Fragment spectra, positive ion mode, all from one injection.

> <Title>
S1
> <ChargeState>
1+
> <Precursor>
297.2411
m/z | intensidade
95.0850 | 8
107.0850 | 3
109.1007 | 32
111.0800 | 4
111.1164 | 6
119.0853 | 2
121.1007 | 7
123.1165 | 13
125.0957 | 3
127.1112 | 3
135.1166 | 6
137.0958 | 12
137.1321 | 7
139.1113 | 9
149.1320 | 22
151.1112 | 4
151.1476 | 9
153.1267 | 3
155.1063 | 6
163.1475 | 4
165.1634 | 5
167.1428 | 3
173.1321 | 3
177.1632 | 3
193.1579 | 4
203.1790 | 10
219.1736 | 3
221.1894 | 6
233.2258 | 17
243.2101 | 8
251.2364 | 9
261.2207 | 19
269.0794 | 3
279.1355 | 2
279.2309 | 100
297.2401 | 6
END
Tentative: FA 18:2;O (C18H32O3, [M+H]+). Only the carbons, unsaturation and extra oxygens of the chain are known. It comes off at 638 s.
Peak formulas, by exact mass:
95.0850: C7H11+
107.0850: C8H11+
109.1007: C8H13+
111.1164: C8H15+
121.1007: C9H13+
123.1165: C9H15+
125.0957: C8H13O+
135.1166: C10H15+
137.1321: C10H17+
139.1113: C9H15O+
149.1320: C11H17+
151.1476: C11H19+
153.1267: C10H17O+
163.1475: C12H19+
177.1632: C13H21+
233.2258: C17H29+ (CH2O2 + H2O lost)
243.2101: C18H27+ (3 H2O lost)
261.2207: C18H29O+ (2 H2O lost)
279.2309: C18H31O2+ (H2O lost)
297.2401: C18H33O3+ (precursor)

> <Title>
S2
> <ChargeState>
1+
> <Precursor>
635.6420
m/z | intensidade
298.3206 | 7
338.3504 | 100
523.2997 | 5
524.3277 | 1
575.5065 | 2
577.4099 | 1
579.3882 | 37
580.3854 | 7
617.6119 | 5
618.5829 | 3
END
No confident match or formula. It comes off at 2164 s.

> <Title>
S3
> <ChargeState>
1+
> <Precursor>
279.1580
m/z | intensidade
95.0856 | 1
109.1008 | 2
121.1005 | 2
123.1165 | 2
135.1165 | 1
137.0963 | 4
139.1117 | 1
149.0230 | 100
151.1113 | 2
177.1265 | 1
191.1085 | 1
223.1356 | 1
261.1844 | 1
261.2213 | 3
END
[M+H]+ of Dibutyl phthalate (C16H22O4); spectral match. c1cccc(C(=O)OCCCC)c1C(=O)OCCCC Stereochemistry is not determined. It comes off at 589 s.
Peak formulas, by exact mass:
95.0856: C7H11+
109.1008: C8H13+
121.1005: C9H13+
123.1165: C9H15+
135.1165: C10H15+
137.0963: C9H13O+
139.1117: C9H15O+
149.0230: C8H5O3+

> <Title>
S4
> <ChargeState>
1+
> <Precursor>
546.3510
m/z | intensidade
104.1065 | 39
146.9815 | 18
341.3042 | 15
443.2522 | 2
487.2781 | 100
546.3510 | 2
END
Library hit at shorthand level: LPC 18:0 | C26H54NO7P | [M+Na]+. It comes off at 1375 s.
Peak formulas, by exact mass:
104.1065: C5H14NO+
146.9815: C2H5NaO4P+
341.3042: C21H41O3+
443.2522: C21H41NaO6P+
487.2781: C23H45NaO7P+ (C3H9N lost)
546.3510: C26H54NNaO7P+ (precursor)

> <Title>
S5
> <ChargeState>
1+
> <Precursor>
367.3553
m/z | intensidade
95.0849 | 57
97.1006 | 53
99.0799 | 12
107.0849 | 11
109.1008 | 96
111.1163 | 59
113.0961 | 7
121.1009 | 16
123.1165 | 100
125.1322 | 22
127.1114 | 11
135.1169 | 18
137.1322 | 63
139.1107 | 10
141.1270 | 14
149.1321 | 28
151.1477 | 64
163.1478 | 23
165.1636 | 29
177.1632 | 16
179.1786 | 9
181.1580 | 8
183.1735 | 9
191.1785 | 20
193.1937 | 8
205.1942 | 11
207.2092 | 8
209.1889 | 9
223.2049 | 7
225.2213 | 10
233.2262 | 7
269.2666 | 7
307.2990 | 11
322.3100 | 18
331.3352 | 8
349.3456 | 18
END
Not annotated. It comes off at 1703 s.

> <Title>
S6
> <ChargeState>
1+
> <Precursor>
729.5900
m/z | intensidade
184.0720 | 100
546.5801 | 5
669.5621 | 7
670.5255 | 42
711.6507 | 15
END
SM 36:2;O2, C41H81N2O6P, [M+H]+; sphingomyelin by its class-specific fragments. It comes off at 3110 s.
Peak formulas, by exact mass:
184.0720: C5H15NO4P+

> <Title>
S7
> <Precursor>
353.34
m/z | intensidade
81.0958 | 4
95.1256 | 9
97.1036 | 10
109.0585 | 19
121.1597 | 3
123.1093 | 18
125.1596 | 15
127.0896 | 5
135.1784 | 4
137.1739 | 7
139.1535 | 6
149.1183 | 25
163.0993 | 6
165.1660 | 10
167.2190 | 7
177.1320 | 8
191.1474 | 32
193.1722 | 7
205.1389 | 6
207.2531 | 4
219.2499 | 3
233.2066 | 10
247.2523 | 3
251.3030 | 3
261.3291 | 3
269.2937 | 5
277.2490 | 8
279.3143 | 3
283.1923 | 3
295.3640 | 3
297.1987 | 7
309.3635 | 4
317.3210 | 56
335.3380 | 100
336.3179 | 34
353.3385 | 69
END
Unknown. It comes off at 1975 s.

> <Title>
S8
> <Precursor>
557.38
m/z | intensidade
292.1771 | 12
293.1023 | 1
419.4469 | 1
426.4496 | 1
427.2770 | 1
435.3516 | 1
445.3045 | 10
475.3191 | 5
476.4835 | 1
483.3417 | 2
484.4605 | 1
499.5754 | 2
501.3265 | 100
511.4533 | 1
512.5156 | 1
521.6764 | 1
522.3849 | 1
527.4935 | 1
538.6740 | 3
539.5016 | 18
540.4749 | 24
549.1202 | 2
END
Unassigned. It comes off at 2443 s.

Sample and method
Organism: Homo sapiens
Mass spectrometer: LTQ Orbitrap Velos
Preparation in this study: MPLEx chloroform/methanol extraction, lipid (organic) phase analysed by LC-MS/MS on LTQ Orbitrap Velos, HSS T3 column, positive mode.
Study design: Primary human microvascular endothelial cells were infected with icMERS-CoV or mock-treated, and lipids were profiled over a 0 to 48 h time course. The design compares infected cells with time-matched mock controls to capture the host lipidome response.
Extract: MPLEx chloroform phase (lipids)
Method: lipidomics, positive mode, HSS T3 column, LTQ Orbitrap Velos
Time: 36 h
Material: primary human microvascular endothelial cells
Treatment: mock infection
Project: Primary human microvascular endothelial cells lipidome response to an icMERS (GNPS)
